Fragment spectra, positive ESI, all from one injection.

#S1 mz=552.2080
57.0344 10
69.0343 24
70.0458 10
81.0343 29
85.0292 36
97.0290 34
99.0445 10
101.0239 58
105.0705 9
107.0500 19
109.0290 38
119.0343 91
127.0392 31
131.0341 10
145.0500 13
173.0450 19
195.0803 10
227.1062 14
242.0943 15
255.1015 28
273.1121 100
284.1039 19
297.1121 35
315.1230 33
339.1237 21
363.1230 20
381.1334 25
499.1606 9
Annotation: Fragments: 273.1121 C16H17O4+, 119.0343 C4H7O4+, 101.0239 C4H5O3+. Likely formula C26H30O12 ([M+NH4]+, ion C26H34NO12+). Estimated probability 0.99. Energy setting: 27.5.

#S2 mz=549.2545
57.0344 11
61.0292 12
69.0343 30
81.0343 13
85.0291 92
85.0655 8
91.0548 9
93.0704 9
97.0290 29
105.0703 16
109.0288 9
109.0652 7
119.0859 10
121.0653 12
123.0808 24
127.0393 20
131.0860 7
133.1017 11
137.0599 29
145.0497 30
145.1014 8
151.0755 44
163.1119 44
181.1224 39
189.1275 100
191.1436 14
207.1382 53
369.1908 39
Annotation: Assigned ions: 369.1908 C19H29O7+, 207.1382 C13H19O2+, 189.1275 C13H17O+, 163.1119 C11H15O+, 151.0755 C9H11O2+, 85.0291 C4H5O2+. Composition C25H41O13+; not identified further. Estimated probability 1.00. Energy setting: 27.5.

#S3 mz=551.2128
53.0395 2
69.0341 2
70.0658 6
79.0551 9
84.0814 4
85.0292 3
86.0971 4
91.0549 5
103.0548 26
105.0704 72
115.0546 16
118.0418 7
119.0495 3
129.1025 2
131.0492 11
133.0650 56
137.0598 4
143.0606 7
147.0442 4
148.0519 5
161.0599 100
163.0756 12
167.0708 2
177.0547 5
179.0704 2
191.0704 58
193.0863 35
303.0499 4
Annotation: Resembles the [M+H-H2O]+ spectrum of a known compound (COc1ccc(C(OC2OC(CO)C(O)C(O)C2O)C(CO)Oc2ccc(C=CCO)cc2OC)cc1O, m/z 521.2017); the precursor differs by +CH2O. (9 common, 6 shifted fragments) That gives C27H35O12+. The formula is firmer than the structure. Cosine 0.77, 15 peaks. Energy setting: 27.5.

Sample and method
Organism listed for the study: Arundina graminifolia
Mass spectrometer: Q Exactive
Title: Reference metabolome of Arundina graminifolia, several tissues, redundant spectra removed
